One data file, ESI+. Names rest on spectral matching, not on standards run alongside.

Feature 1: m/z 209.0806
strong (>30%): 55.018 [C3H3O+] 145.028 [C9H5O2+ loss of C2H8O2] 149.059 [C9H9O2+ loss of C2H4O2] 177.054 [C10H9O3+ loss of CH4O] 191.070 [C11H11O3+ loss of H2O] 209.080 [C11H13O4+ precursor]
medium (5-30%): 91.054 [C7H7+] 93.070 [C7H9+] 103.054 [C8H7+] 107.049 [C7H7O+] 117.033 [C8H5O+ loss of C3H8O3] 121.064 [C8H9O+ loss of C3H4O3] 131.049 [C9H7O+ loss of C2H6O3] 147.044 [C9H7O2+ loss of C2H6O2] 148.051 153.054 [C8H9O3+ loss of C3H4O] 163.075 165.127 181.086 192.073
weak (<5%): 59.049 84.959 121.101 125.059 149.096 149.132 150.063 151.111 159.043 163.039 166.062 176.046 178.058 194.057
What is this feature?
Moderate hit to Sinapaldehyde, COc1cc(C=CC=O)cc(OC)c1O; C11H12O4 as [M+H]+. The formula is firmer than the structure. Class: Phenols. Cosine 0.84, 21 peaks. Retention time: 10.7 min.

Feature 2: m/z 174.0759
strong (>30%): 84.044 [C4H6NO+ loss of C3H6O3] 85.028 [C4H5O2+ loss of C3H7NO2] 96.044 [C5H6NO+ loss of C2H6O3] 174.076 [C7H12NO4+ precursor]
medium (5-30%): 59.049 [C3H7O+] 61.028 [C2H5O2+] 67.054 [C5H7+] 68.049 [C4H6N+] 69.033 [C4H5O+] 71.069 82.065 [C5H8N+ loss of C2H4O4] 83.086 [C6H11+ loss of CHNO4] 85.035 96.017 97.028 [C5H5O2+ loss of C2H7NO2] 109.101 111.080 114.055 [C5H8NO2+ loss of C2H4O2] 115.039 [C5H7O3+ loss of C2H5NO] 130.158 132.081 133.101
What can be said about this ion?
Ion formula C7H12NO4+; adduct and structure open. Retention time: 11.0 min.

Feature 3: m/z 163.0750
strong (>30%): 57.070 89.060 105.033 [C7H5O+ loss of C3H6O] 163.075 [C10H11O2+ precursor]
medium (5-30%): 55.054 [C4H7+] 64.021 68.907 107.085 [C8H11+ loss of C2O2] 117.069 [C9H9+ loss of CH2O2] 123.044 [C7H7O2+ loss of C3H4] 131.049 [C9H7O+ loss of CH4O] 145.065 [C10H9O+ loss of H2O] 155.830
Identity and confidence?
Ion formula C10H11O2+; adduct and structure open. Retention time: 11.3 min.

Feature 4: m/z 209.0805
strong (>30%): 121.065 [C8H9O+ loss of C3H4O3] 145.028 [C9H5O2+ loss of C2H8O2] 149.060 [C9H9O2+ loss of C2H4O2] 177.054 [C10H9O3+ feruloyl acylium] 191.070 [C11H11O3+ loss of H2O] 209.080 [C11H13O4+ precursor]
medium (5-30%): 55.018 [C3H3O+] 59.049 91.054 [C7H7+ benzyl/tropylium] 93.070 [C7H9+] 103.054 [C8H7+] 107.049 [C7H7O+] 117.033 [C8H5O+ loss of C3H8O3] 131.049 [C9H7O+ loss of C2H6O3] 147.044 [C9H7O2+ coumaroyl acylium] 148.052 153.054 [C8H9O3+ from *c1cc(OC)c(O)c(OC)c1] 163.075 165.127 178.058 181.085
weak (<5%): 89.038 [C7H5+] 119.049 [C8H7O+ loss of C3H6O3] 125.059 159.044 163.038 166.062 176.047 181.049 192.073 194.057
Best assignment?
Level 2: Sinapaldehyde | C11H12O4 | [M+H]+ | COc1cc(C=CC=O)cc(OC)c1O. Compound class: Phenols. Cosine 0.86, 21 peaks. Retention time: 11.0 min.

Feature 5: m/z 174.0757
strong (>30%): 84.044 [C4H6NO+ loss of C3H6O3] 132.081 174.076 [C7H12NO4+ precursor]
medium (5-30%): 68.049 [C4H6N+] 81.070 [C6H9+ loss of CH3NO4] 82.065 [C5H8N+ loss of C2H4O4] 83.085 [C6H11+ loss of CHNO4] 85.028 [C4H5O2+ loss of C3H7NO2] 96.044 [C5H6NO+ loss of C2H6O3] 105.033 115.039 [C5H7O3+ loss of C2H5NO]
What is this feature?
Ion formula C7H12NO4+; adduct and structure open. Retention time: 11.2 min.

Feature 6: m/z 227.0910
strong (>30%): 140.047 [C7H8O3+•] 155.070 [C8H11O3+ loss of C3H4O2] 167.070 [C9H11O3+ loss of C2H4O2] 181.049 [C9H9O4+ loss of C2H6O] 186.221 209.081 [C11H13O4+ loss of H2O]
medium (5-30%): 57.070 [C4H9+] 71.086 [C5H11+] 73.028 [C3H5O2+] 95.049 [C6H7O+] 98.961 99.969 101.964 114.956 117.980 119.975 123.044 [C7H7O2+] 143.959 145.955 149.060 [C9H9O2+ loss of C2H6O3] 177.055 [C10H9O3+ loss of CH6O2]
weak (<5%): 51.972 67.054 80.947 81.070 [C6H9+] 113.964 117.959 121.065 135.116 190.246 223.926
What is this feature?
C11H15O5+; most likely C11H14O5 as [M+H]+. No structure assigned. Likely class: Organooxygen compounds. Retention time: 11.0 min.
Structure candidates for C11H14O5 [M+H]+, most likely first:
COc1cc(C(=O)CCO)cc(OC)c1O (34%)
3-hydroxy-1-(3-hydroxy-4,5-dimethoxyphenyl)propan-1-one, COc1cc(C(=O)CCO)cc(O)c1OC (7%)
something else (59%)

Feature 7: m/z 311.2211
strong (>30%): 81.070 [C6H9+] 95.085 [C7H11+] 107.049 [C7H7O+] 229.195 [C17H25+ loss of CH6O4] 275.201 [C18H27O2+ loss of 2 H2O]
medium (5-30%): 67.054 [C5H7+] 69.070 [C5H9+] 79.054 [C6H7+] 83.085 [C6H11+] 91.054 [C7H7+] 93.070 [C7H9+] 95.049 [C6H7O+] 105.070 [C8H9+] 107.086 [C8H11+] 109.101 [C8H13+] 119.085 [C9H11+] 121.101 [C9H13+] 123.116 [C9H15+] 125.096 [C8H13O+] 133.101 [C10H13+] 135.117 [C10H15+] 137.096 [C9H13O+] 145.101 [C11H13+] 147.117 [C11H15+] 149.097 [C10H13O+] 151.111 [C10H15O+] 159.116 [C12H15+] 163.112 [C11H15O+] 173.132 177.128 [C12H17O+] 189.163 [C14H21+] 191.143 [C13H19O+] 215.179 [C16H23+ loss of C2H8O4] 247.206 [C17H27O+ loss of CH2O2 + H2O] 257.190 [C18H25O+ loss of 3 H2O] 293.211 [C18H29O3+ loss of H2O]
What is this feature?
Ion formula C18H31O4+; adduct and structure open. Retention time: 10.5 min.

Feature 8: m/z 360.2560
strong (>30%): 75.026 [C3H7S+] 118.032 [C4H8NOS+] 256.209 [C15H30NS+]
medium (5-30%): 57.070 [C4H9+] 77.005 [C2H5OS+] 93.036 [C3H9OS+] 95.085 [C7H11+] 105.033 [C7H5O+] 109.101 [C8H13+] 115.057 [C6H11S+] 116.053 [C5H10NS+] 117.073 [C6H13S+] 131.052 [C6H11OS+] 163.075 [C10H11O2+] 182.190 [C12H24N+] 199.133 [C11H19O3+] 274.219 [C15H32NOS+ loss of C4H6O2] 286.220 [C16H32NOS+ loss of C3H6O2] 304.230 [C16H34NO2S+ loss of C3H4O]
weak (<5%): 53.980 69.070 74.042 81.069 83.085 92.053 [C3H10NS+] 136.043 [C4H10NO2S+] 136.841 183.175 [C12H23O+] 355.224
What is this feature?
Ion C19H38NO3S+; neutral C19H37NO3S, RDBE 2; structure open. Retention time: 10.9 min.

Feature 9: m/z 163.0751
strong (>30%): 105.033 [C7H5O+ loss of C3H6O] 163.075 [C10H11O2+ precursor]
medium (5-30%): 55.054 [C4H7+] 57.070 89.060 131.049 [C9H7O+ loss of CH4O]
weak (<5%): 73.065 76.025 79.054 103.054 [C8H7+ loss of C2H4O2] 106.037 117.027 145.064 [C10H9O+ loss of H2O] 148.999
What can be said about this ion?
Ion formula C10H11O2+; adduct and structure open. Retention time: 11.1 min.

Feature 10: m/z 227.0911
strong (>30%): 140.047 [C7H8O3+•] 155.070 [C8H11O3+ loss of C3H4O2] 167.070 [C9H11O3+ loss of C2H4O2] 181.049 [C9H9O4+ loss of C2H6O] 186.221
medium (5-30%): 57.070 [C4H9+] 73.028 [C3H5O2+] 93.070 [C7H9+] 95.049 [C6H7O+] 95.085 [C7H11+] 98.961 99.969 101.964 113.964 114.956 116.951 117.980 119.975 121.064 [C8H9O+] 123.044 [C7H7O2+] 143.959 145.954 149.059 [C9H9O2+ loss of C2H6O3] 177.055 [C10H9O3+ loss of CH6O2] 181.086 [C10H13O3+ loss of CH2O2] 182.053 188.000 209.081 [C11H13O4+ loss of H2O]
weak (<5%): 81.070 109.101 121.101 135.117 145.930 156.073 163.940 210.085
What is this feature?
C11H15O5+; most likely C11H14O5 as [M+H]+. No structure assigned. Likely class: Organooxygen compounds. Retention time: 10.9 min.
Structure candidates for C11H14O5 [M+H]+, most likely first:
COc1cc(C(=O)CCO)cc(OC)c1O (34%)
3-hydroxy-1-(3-hydroxy-4,5-dimethoxyphenyl)propan-1-one, COc1cc(C(=O)CCO)cc(O)c1OC (7%)
something else (59%)

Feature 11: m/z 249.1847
strong (>30%): 161.096 [C11H13O+ loss of C5H12O]
medium (5-30%): 118.078 [C9H10+•] 162.100 176.120
weak (<5%): 95.085 133.101 159.081 160.125 187.075 209.080 249.182 [C16H25O2+ precursor]
What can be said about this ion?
Ion formula C16H25O2+; adduct and structure open. Possibly formed in the source. Retention time: 10.9 min.

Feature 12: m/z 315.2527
strong (>30%): 67.054 [C5H7+] 81.070 [C6H9+] 91.054 [C7H7+] 93.070 [C7H9+] 95.085 [C7H11+] 107.049 [C7H7O+] 109.101 [C8H13+] 121.101 [C9H13+] 123.117 [C9H15+] 135.117 [C10H15+] 147.117 [C11H15+] 149.060 261.221 [C18H29O+ loss of 3 H2O] 279.231 [C18H31O2+ loss of 2 H2O]
medium (5-30%): 69.070 [C5H9+] 79.054 [C6H7+] 85.064 [C5H9O+] 92.057 97.101 [C7H13+] 107.085 [C8H11+] 119.085 [C9H11+] 131.085 [C10H11+] 133.064 [C9H9O+] 133.101 [C10H13+] 139.111 [C9H15O+] 145.101 [C11H13+] 149.132 [C11H17+] 150.027 151.112 [C10H15O+] 159.117 [C12H15+] 161.132 [C12H17+] 173.134 187.148 243.209 [C18H27+ loss of H8O4] 278.221 280.235
Identity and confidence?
C18H35O4+; most likely C18H34O4 as [M+H]+. No structure assigned. Likely class: Fatty Acyls. Retention time: 10.4 min.

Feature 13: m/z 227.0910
strong (>30%): 140.046 [C7H8O3+•] 155.070 [C8H11O3+ loss of C3H4O2] 167.070 [C9H11O3+ loss of C2H4O2] 181.049 [C9H9O4+ loss of C2H6O] 186.221 209.081 [C11H13O4+ loss of H2O]
medium (5-30%): 57.070 [C4H9+] 71.085 [C5H11+] 73.028 [C3H5O2+] 83.085 [C6H11+] 95.049 [C6H7O+] 99.969 101.965 114.956 117.980 119.975 123.044 [C7H7O2+] 141.983 143.959 145.954 149.060 [C9H9O2+ loss of C2H6O3] 149.133 177.054 [C10H9O3+ loss of CH6O2] 227.091 [C11H15O5+ precursor]
weak (<5%): 69.070 93.070 [C7H9+] 115.964 179.070 [C10H11O3+ loss of CH4O2]
What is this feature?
C11H15O5+; most likely C11H14O5 as [M+H]+. No structure assigned. Likely class: Organooxygen compounds. Retention time: 11.2 min.
Structure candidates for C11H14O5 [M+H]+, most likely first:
COc1cc(C(=O)CCO)cc(OC)c1O (34%)
3-hydroxy-1-(3-hydroxy-4,5-dimethoxyphenyl)propan-1-one, COc1cc(C(=O)CCO)cc(O)c1OC (7%)
something else (59%)

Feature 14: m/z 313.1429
strong (>30%): 91.054 [C7H7+] 107.049 [C7H7O+] 149.023 [C8H5O3+]
medium (5-30%): 67.054 [C5H7+] 109.101 [C8H13+] 121.065 [C8H9O+] 147.080 [C10H11O+]
weak (<5%): 81.070 [C6H9+] 92.058 95.085 108.052 155.107
What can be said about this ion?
C19H21O4+; most likely C19H20O4 as [M+H]+. No structure assigned. Retention time: 11.0 min.

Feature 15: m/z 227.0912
strong (>30%): 99.969 101.964 140.047 [C7H8O3+•] 155.070 [C8H11O3+ loss of C3H4O2] 167.070 [C9H11O3+ loss of C2H4O2] 181.049 [C9H9O4+ loss of C2H6O] 186.222
medium (5-30%): 57.070 [C4H9+] 67.054 [C5H7+] 69.070 [C5H9+] 73.028 [C3H5O2+] 81.070 [C6H9+] 83.085 [C6H11+] 93.070 [C7H9+] 95.085 [C7H11+] 100.957 109.101 [C8H13+] 113.964 114.956 115.964 116.952 117.959 117.980 119.975 121.101 [C9H13+] 123.044 [C7H7O2+] 135.116 143.959 145.954 149.059 [C9H9O2+ loss of C2H6O3] 149.133 163.939 177.054 [C10H9O3+ loss of CH6O2] 186.185 209.080 [C11H13O4+ loss of H2O] 209.152
Annotation?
C11H15O5+; most likely C11H14O5 as [M+H]+. No structure assigned. Likely class: Organooxygen compounds. Retention time: 10.7 min.
Structure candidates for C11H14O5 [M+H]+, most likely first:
COc1cc(C(=O)CCO)cc(OC)c1O (34%)
3-hydroxy-1-(3-hydroxy-4,5-dimethoxyphenyl)propan-1-one, COc1cc(C(=O)CCO)cc(O)c1OC (7%)
something else (59%)

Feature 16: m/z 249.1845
strong (>30%): 161.096 [C11H13O+ loss of C5H12O]
medium (5-30%): 118.077 [C9H10+•]
weak (<5%): 81.070 83.049 95.085 109.850 123.117 133.065 [C9H9O+] 160.125 162.099 176.119
Best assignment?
Ion formula C16H25O2+; adduct and structure open. Retention time: 11.2 min.

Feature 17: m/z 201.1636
strong (>30%): 81.070 [C6H9+] 109.101 [C8H13+ loss of C7H8] 113.964 116.963 119.086 [C9H11+ loss of C6H10] 137.964 145.101 [C11H13+ loss of C4H8] 159.117 [C12H15+ loss of C3H6] 159.946 160.989 201.164 [C15H21+ precursor]
medium (5-30%): 69.070 [C5H9+] 72.937 88.076 95.085 [C7H11+] 100.075 105.070 [C8H9+ loss of C7H12] 117.959 123.117 [C9H15+ loss of C6H6] 141.091 149.023 179.000
Best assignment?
Ion formula C15H21+; adduct and structure open. Retention time: 10.7 min.

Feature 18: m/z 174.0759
strong (>30%): 84.044 [C4H6NO+ loss of C3H6O3] 174.076 [C7H12NO4+ precursor]
medium (5-30%): 68.049 [C4H6N+] 69.033 [C4H5O+] 82.065 [C5H8N+ loss of C2H4O4] 83.070 85.028 [C4H5O2+ loss of C3H7NO2] 96.044 [C5H6NO+ loss of C2H6O3] 114.055 [C5H8NO2+ loss of C2H4O2] 115.039 [C5H7O3+ loss of C2H5NO] 128.070 [C6H10NO2+ loss of CH2O2] 132.081
Annotation?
Ion formula C7H12NO4+; adduct and structure open. Retention time: 11.3 min.

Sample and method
The study covers: Aspergillaceae sp., Meruliaceae sp.
Acquired on: Q Exactive Plus
Material: unwetted wood shavings
Extract: 50/50 methanol/water
Study: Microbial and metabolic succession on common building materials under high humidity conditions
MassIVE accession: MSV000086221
